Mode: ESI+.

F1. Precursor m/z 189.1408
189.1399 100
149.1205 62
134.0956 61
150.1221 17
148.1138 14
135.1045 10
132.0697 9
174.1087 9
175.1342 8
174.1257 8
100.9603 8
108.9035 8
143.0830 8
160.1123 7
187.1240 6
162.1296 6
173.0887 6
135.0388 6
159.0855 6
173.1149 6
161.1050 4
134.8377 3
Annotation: The ion is C12H17N2+. Estimated probability 0.99. RT 828 s.
Peaks:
134.0956: C9H12N+ (C3H5N lost)
160.1123: C11H14N+ (CH3N lost)
189.1399: C12H17N2+ precursor

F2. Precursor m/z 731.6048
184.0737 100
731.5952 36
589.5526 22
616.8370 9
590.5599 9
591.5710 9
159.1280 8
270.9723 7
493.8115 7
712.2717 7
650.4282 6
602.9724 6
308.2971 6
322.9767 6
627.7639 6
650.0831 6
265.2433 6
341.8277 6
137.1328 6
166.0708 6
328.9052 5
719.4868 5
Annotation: Level 3: SM 36:1;O2 | C41H83N2O6P | [M+H]+. Only the total of carbons and double bonds is known. RT 725 s.
Peaks:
137.1328: C10H17+
308.2971: C20H38NO+
590.5599: C35H77NO3P+ (C6H7NO3 lost)

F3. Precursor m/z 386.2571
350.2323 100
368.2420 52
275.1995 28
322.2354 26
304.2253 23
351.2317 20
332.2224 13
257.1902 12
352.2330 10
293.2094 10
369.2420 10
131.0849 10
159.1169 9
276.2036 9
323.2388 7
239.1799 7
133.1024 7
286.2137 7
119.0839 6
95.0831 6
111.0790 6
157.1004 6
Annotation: Ion C20H36NO6+, likely [M+H]+ of C20H35NO6; structure open. Estimated probability 0.96. RT 385 s.
Peaks:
111.0790: C7H11O+
119.0839: C9H11+
131.0849: C10H11+
133.1024: C10H13+
157.1004: C12H13+
159.1169: C12H15+
239.1799: C18H23+ (C2H13NO6 lost)
257.1902: C18H25O+ (C2H11NO5 lost)
275.1995: C18H27O2+ (C2H9NO4 lost)
286.2137: C19H28NO+ (CH8O5 lost)
293.2094: C18H29O3+ (C2H7NO3 lost)
304.2253: C19H30NO2+ (CH6O4 lost)
322.2354: C19H32NO3+ (CH2O2 + H2O lost)
332.2224: C20H30NO3+ (3 H2O lost)
350.2323: C20H32NO4+ (2 H2O lost)
368.2420: C20H34NO5+ (H2O lost)

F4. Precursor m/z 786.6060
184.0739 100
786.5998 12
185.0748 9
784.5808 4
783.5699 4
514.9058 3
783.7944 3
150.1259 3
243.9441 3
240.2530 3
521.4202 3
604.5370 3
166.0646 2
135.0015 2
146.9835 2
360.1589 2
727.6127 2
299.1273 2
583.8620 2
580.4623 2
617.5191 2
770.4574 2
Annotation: The ion is C44H85NO8P+. Likely class: Glycerophospholipids. Estimated probability 0.99. RT 786 s.

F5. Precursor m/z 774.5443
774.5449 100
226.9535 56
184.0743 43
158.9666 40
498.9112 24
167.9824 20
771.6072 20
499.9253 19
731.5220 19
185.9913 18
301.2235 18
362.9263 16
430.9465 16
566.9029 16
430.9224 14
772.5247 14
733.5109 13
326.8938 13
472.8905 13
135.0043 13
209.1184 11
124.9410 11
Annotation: Precursor ion composition C45H77NO7P+; no structure assigned. RT 872 s.
Peaks:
158.9666: CH4O7P+
209.1184: C12H17O3+
733.5109: C43H74O7P+ (C2H3N lost)
774.5449: C45H77NO7P+ precursor

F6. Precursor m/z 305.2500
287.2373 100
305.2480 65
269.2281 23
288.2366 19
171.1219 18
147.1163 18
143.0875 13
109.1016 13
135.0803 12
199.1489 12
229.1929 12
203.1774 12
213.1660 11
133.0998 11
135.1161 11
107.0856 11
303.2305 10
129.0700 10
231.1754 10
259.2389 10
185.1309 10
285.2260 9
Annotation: The ion is C20H33O2+. Estimated probability 1.00. RT 601 s.
Peaks:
107.0856: C8H11+ (C12H22O2 lost)
109.1016: C8H13+ (C12H20O2 lost)
129.0700: C10H9+ (C10H24O2 lost)
133.0998: C10H13+ (C10H20O2 lost)
135.0803: C9H11O+ (C11H22O lost)
135.1161: C10H15+ (C10H18O2 lost)
147.1163: C11H15+ (C9H18O2 lost)
203.1774: C15H23+ (C5H10O2 lost)
229.1929: C17H25+ (C3H8O2 lost)
231.1754: C16H23O+ (C4H10O lost)
259.2389: C19H31+ (CH2O2 lost)
269.2281: C20H29+ (2 H2O lost)
287.2373: C20H31O+ (H2O lost)
305.2480: C20H33O2+ precursor

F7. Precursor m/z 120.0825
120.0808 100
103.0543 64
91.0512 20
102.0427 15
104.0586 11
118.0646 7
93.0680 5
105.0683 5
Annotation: The ion is C8H10N+. Estimated probability 0.92. RT 40 s.
Peaks:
93.0680: C7H9+ (HCN lost)
103.0543: C8H7+ (NH3 lost)
120.0808: C8H10N+ precursor

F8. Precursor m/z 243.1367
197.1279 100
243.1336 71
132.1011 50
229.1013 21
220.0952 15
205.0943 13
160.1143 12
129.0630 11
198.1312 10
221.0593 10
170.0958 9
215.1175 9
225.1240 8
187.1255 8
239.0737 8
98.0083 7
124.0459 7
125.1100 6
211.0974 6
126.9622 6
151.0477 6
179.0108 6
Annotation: Ion C11H19N2O4+, likely [M+H]+ of C11H18N2O4; structure open. Likely class: Carboxylic acids and derivatives. Estimated probability 0.91. RT 179 s.
Ranked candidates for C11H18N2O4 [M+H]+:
PyroglutamylIsoleucine, CCC(C)C(NC(=O)C1CCC(=O)N1)C(=O)O: 30%
Pyroglutamylleucine, CC(C)CC(NC(=O)C1CCC(=O)N1)C(=O)O: 27%
2-[(5-oxopyrrolidine-2-carbonyl)amino]hexanoic acid, CCCCC(NC(=O)C1CCC(=O)N1)C(=O)O: 4%
not listed: 39%
Peaks:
132.1011: C6H14NO2+ (C5H5NO2 lost)
197.1279: C10H17N2O2+ (CH2O2 lost)
225.1240: C11H17N2O3+ (H2O lost)
243.1336: C11H19N2O4+ precursor

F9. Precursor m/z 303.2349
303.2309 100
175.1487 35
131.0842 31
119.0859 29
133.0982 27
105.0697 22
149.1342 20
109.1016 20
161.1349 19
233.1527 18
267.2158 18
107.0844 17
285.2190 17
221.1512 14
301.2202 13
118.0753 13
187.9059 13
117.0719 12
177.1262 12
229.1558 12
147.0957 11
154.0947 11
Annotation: The ion is C20H31O2+. Estimated probability 0.93. RT 667 s.
Peaks:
105.0697: C8H9+ (C12H22O2 lost)
107.0844: C8H11+ (C12H20O2 lost)
109.1016: C8H13+ (C12H18O2 lost)
119.0859: C9H11+ (C11H20O2 lost)
131.0842: C10H11+ (C10H20O2 lost)
175.1487: C13H19+ (C7H12O2 lost)
177.1262: C12H17O+ (C8H14O lost)
221.1512: C14H21O2+ (C6H10 lost)
229.1558: C16H21O+ (C4H10O lost)
233.1527: C15H21O2+ (C5H10 lost)
285.2190: C20H29O+ (H2O lost)
303.2309: C20H31O2+ precursor

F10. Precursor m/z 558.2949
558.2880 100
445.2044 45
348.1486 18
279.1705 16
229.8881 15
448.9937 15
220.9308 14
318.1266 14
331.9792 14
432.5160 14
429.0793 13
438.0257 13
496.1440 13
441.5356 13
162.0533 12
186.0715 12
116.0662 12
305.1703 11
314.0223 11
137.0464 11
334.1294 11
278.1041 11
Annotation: Not annotated. RT 302 s.

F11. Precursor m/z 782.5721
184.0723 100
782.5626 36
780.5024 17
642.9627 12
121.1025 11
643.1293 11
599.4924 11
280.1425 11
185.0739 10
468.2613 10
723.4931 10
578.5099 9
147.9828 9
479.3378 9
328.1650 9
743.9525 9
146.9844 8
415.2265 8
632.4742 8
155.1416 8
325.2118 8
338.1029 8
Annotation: The ion is C42H82NNaO8P+. Likely class: Glycerophospholipids. Another ion of the same compound would help confirm this. Estimated probability 0.92. RT 751 s.
Peaks:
121.1025: C9H13+
146.9844: C4H4O4P+
155.1416: C10H19O+
632.4742: C36H68NNaO4P+ (C6H14O4 lost)
723.4931: C39H73NaO8P+ (C3H9N lost)
782.5626: C42H82NNaO8P+ precursor

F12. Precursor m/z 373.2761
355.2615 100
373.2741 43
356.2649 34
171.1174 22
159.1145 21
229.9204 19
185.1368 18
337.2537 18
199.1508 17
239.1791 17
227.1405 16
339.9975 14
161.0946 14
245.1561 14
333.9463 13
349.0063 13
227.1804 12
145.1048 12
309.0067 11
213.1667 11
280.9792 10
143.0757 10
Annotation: The ion is C24H37O3+. Likely class: Steroids and steroid derivatives. Estimated probability 0.97. RT 426 s.
Peaks:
161.0946: C11H13O+
171.1174: C13H15+
227.1405: C16H19O+ (C8H18O2 lost)
227.1804: C17H23+ (C7H14O3 lost)
239.1791: C18H23+ (C6H14O3 lost)
337.2537: C24H33O+ (2 H2O lost)
355.2615: C24H35O2+ (H2O lost)
373.2741: C24H37O3+ precursor

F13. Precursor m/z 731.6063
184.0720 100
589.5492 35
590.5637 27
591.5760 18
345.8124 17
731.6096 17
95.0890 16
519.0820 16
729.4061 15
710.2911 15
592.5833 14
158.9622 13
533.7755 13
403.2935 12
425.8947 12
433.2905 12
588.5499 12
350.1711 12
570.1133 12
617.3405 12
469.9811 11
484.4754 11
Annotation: Fragments are those of a sphingomyelin. Mass fits SM 36:1;O2, C41H83N2O6P, as [M+H]+. Sum composition; the individual chains are not resolved. RT 662 s.
Peaks:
184.0720: C5H15NO4P+
403.2935: C22H44O4P+
590.5637: C35H77NO3P+ (C6H7NO3 lost)
731.6096: C41H84N2O6P+ precursor

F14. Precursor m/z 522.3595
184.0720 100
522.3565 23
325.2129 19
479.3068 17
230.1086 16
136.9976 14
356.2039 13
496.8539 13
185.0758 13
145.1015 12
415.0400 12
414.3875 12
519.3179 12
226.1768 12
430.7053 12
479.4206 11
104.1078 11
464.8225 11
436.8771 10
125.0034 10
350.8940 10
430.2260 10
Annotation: [M+H]+ of LPC 18:1, C26H52NO7P (rule-based lipid annotation). RT 554 s.
Peaks:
104.1078: C5H14NO+
145.1015: C11H13+
184.0720: C5H15NO4P+
325.2129: C15H34O5P+ (C11H19NO2 lost)
479.3068: C24H48O7P+ (C2H5N lost)
522.3565: C26H53NO7P+ precursor

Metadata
Organism: Streptococcus vestibularis
MS platform: maXis
Preparation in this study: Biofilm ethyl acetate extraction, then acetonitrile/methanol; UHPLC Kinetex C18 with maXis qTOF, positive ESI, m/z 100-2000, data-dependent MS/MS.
Material: biofilm extract
Title: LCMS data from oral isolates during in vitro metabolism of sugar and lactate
